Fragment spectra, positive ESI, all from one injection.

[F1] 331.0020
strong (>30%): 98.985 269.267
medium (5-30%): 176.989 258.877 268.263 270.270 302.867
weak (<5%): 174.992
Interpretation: Not annotated. tR 0.1 min.

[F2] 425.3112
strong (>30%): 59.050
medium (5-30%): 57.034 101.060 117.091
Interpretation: [M+H]+ of PPG (7) (C21H44O8); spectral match. CC(O)COC(C)COC(C)COC(C)COC(C)COC(C)COC(C)CO Stereochemistry is not determined. tR 0.1 min.
Annotated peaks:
57.034 C3H5O+
59.050 C3H7O+
117.091 C6H13O2+

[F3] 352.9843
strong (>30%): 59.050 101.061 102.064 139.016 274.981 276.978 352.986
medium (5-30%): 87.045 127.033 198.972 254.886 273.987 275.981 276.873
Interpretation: Not annotated. tR 0.1 min.

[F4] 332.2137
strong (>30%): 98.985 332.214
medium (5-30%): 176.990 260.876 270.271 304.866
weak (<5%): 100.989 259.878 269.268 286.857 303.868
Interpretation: Unknown. tR 0.1 min.

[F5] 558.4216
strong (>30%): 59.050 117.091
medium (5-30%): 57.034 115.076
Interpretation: [M+NH4]+ of C27H56O10: PPG (9), CC(O)COC(C)COC(C)COC(C)COC(C)COC(C)COC(C)COC(C)COC(C)CO, or an isomer much like it. Confidence 0.93. tR 0.2 min.
Annotated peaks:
57.034 C3H5O+
59.050 C3H7O+
115.076 C6H11O2+
117.091 C6H13O2+
Chance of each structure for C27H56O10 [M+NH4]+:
0.49 PPG (9), CC(O)COC(C)COC(C)COC(C)COC(C)COC(C)COC(C)COC(C)COC(C)CO
0.51 something else

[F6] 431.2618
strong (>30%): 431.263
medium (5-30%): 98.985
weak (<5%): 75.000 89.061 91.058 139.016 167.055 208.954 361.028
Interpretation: Not annotated. tR 0.2 min.

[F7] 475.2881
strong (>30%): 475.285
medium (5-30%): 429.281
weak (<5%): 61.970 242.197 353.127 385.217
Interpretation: Not annotated. tR 0.2 min.

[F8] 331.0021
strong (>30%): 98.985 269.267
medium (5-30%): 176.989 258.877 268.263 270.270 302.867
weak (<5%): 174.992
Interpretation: Unknown. tR 0.2 min.

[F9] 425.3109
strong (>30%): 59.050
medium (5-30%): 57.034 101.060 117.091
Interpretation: [M+H]+ of PPG (7) (C21H44O8); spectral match. CC(O)COC(C)COC(C)COC(C)COC(C)COC(C)COC(C)CO. tR 0.2 min.
Annotated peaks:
57.034 C3H5O+
59.050 C3H7O+
117.091 C6H13O2+

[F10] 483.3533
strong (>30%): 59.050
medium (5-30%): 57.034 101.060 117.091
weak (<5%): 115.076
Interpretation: PPG (8), C24H50O9, [M+H]+, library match (level 2). SMILES CC(O)COC(C)COC(C)COC(C)COC(C)COC(C)COC(C)COC(C)CO. tR 0.2 min.
Annotated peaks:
57.034 C3H5O+
59.050 C3H7O+
115.076 C6H11O2+
117.091 C6H13O2+

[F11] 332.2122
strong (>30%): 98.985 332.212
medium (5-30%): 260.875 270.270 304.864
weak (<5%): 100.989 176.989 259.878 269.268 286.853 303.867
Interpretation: Unassigned. tR 0.2 min.

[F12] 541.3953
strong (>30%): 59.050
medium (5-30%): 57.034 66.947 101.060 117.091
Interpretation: [M+H]+ of C27H56O10: PPG (9), CC(O)COC(C)COC(C)COC(C)COC(C)COC(C)COC(C)COC(C)COC(C)CO, or an isomer much like it. Confidence 0.92. tR 0.2 min.
Annotated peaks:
57.034 C3H5O+
59.050 C3H7O+
101.060 C5H9O2+
117.091 C6H13O2+
Chance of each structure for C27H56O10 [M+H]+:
0.47 PPG (9), CC(O)COC(C)COC(C)COC(C)COC(C)COC(C)COC(C)COC(C)COC(C)CO
0.53 something else

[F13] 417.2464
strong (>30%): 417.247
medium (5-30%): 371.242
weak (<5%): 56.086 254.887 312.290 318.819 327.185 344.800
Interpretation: Unknown. tR 0.2 min.

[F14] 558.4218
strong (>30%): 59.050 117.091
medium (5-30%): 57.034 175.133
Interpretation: [M+NH4]+ of C27H56O10: PPG (9), CC(O)COC(C)COC(C)COC(C)COC(C)COC(C)COC(C)COC(C)COC(C)CO, or an isomer much like it. Confidence 0.93. tR 0.2 min.
Annotated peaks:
57.034 C3H5O+
59.050 C3H7O+
117.091 C6H13O2+
175.133 C9H19O3+
Chance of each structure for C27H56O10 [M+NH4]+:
0.48 PPG (9), CC(O)COC(C)COC(C)COC(C)COC(C)COC(C)COC(C)COC(C)COC(C)CO
0.52 something else

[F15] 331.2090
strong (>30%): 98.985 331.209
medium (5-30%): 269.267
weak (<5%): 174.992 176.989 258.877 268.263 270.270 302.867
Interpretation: Ion C15H32NaO6+, likely [M+Na]+ of C15H32O6; structure open. Another ion of the same compound would help confirm this. Confidence 0.93. tR 0.3 min.

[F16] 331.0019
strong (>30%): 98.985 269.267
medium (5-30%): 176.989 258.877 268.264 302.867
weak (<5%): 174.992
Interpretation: No confident match or formula. tR 0.3 min.

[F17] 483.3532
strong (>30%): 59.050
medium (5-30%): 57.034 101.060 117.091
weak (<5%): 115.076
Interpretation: [M+H]+ of PPG (8) (C24H50O9); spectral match. C(OC(C)COC(C)COC(C)COC(C)COC(C)COC(C)COC(C)CO)C(C)O. tR 0.3 min.
Annotated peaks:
57.034 C3H5O+
59.050 C3H7O+
115.076 C6H11O2+
117.091 C6H13O2+

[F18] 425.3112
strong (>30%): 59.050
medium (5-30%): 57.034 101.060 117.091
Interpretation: C21H44O8, seen as [M+H]+. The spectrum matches PPG (7), CC(O)COC(C)COC(C)COC(C)COC(C)COC(C)COC(C)CO (MSI level 2). tR 0.3 min.
Annotated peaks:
57.034 C3H5O+
59.050 C3H7O+
117.091 C6H13O2+

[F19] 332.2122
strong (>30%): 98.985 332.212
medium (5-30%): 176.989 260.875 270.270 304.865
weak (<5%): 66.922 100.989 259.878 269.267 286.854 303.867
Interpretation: Unknown. tR 0.3 min.

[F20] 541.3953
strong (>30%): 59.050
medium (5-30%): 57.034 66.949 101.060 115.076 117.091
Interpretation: [M+H]+ of C27H56O10: PPG (9), CC(O)COC(C)COC(C)COC(C)COC(C)COC(C)COC(C)COC(C)COC(C)CO, or an isomer much like it. Confidence 0.92. tR 0.3 min.
Annotated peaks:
57.034 C3H5O+
59.050 C3H7O+
101.060 C5H9O2+
115.076 C6H11O2+
117.091 C6H13O2+
Chance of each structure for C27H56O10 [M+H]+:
0.47 PPG (9), CC(O)COC(C)COC(C)COC(C)COC(C)COC(C)COC(C)COC(C)COC(C)CO
0.53 something else

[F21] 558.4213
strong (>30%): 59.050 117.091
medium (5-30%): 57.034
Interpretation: [M+NH4]+ of C27H56O10: PPG (9), CC(O)COC(C)COC(C)COC(C)COC(C)COC(C)COC(C)COC(C)COC(C)CO, or an isomer much like it. Confidence 0.93. tR 0.3 min.
Annotated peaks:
57.034 C3H5O+
59.050 C3H7O+
117.091 C6H13O2+
Chance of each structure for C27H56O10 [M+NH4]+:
0.49 PPG (9), CC(O)COC(C)COC(C)COC(C)COC(C)COC(C)COC(C)COC(C)COC(C)CO
0.51 something else

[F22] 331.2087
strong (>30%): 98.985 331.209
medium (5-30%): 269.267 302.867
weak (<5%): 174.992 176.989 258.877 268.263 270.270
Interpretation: Ion C15H32NaO6+, likely [M+Na]+ of C15H32O6; structure open. Another ion of the same compound would help confirm this. Confidence 0.91. tR 0.4 min.

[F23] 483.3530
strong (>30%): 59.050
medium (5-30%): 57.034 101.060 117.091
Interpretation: C24H50O9, seen as [M+H]+. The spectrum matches PPG (8), CC(O)COC(C)COC(C)COC(C)COC(C)COC(C)COC(C)COC(C)CO (MSI level 2). tR 0.4 min.
Annotated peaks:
57.034 C3H5O+
59.050 C3H7O+
117.091 C6H13O2+

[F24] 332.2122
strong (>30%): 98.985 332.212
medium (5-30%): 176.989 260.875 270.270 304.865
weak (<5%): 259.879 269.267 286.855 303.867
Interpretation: No annotation. tR 0.4 min.

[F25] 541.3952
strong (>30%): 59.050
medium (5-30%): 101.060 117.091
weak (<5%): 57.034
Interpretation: Putatively PPG (9) (C27H56O10, [M+H]+): CC(O)COC(C)COC(C)COC(C)COC(C)COC(C)COC(C)COC(C)COC(C)CO. tR 0.4 min.
Annotated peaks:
57.034 C3H5O+
59.050 C3H7O+
117.091 C6H13O2+

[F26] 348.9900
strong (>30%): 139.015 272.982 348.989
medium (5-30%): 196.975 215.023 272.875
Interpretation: Level 2: Tris(1-chloro-2-propyl)phosphate | C9H18Cl3O4P | [M+Na]+ | CC(CCl)OP(=O)(OC(C)CCl)OC(C)CCl. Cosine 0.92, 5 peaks. tR 0.5 min.
Annotated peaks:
215.023 C6H13ClO4P+
272.982 C6H13Cl2NaO4P+
348.989 precursor

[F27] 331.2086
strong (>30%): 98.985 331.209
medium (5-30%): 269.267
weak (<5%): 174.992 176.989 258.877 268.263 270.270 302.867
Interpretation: Ion C15H32NaO6+, likely [M+Na]+ of C15H32O6; structure open. Another ion of the same compound would help confirm this. Confidence 0.92. tR 0.5 min.

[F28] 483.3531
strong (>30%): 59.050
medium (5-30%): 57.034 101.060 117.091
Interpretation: PPG (8), C24H50O9, [M+H]+, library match (level 2). SMILES CC(O)COC(C)COC(C)COC(C)COC(C)COC(C)COC(C)COC(C)CO. tR 0.5 min.
Annotated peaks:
57.034 C3H5O+
59.050 C3H7O+
117.091 C6H13O2+

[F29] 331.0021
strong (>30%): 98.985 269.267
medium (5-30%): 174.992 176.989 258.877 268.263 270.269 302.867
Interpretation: Unknown. tR 0.5 min.

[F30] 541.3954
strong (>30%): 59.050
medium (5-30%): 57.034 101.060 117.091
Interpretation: [M+H]+, C27H56O10, CC(O)COC(C)COC(C)COC(C)COC(C)COC(C)COC(C)COC(C)COC(C)CO, PPG (9) [level 2]. tR 0.5 min.
Annotated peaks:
57.034 C3H5O+
59.050 C3H7O+
117.091 C6H13O2+

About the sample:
Species: Bathymodiolus brooksi
Mass spectrometer: Q Exactive
Preparation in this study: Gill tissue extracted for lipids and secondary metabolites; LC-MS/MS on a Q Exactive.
Material: gill tissue
Data set: Bathymodiolus comp
Accession: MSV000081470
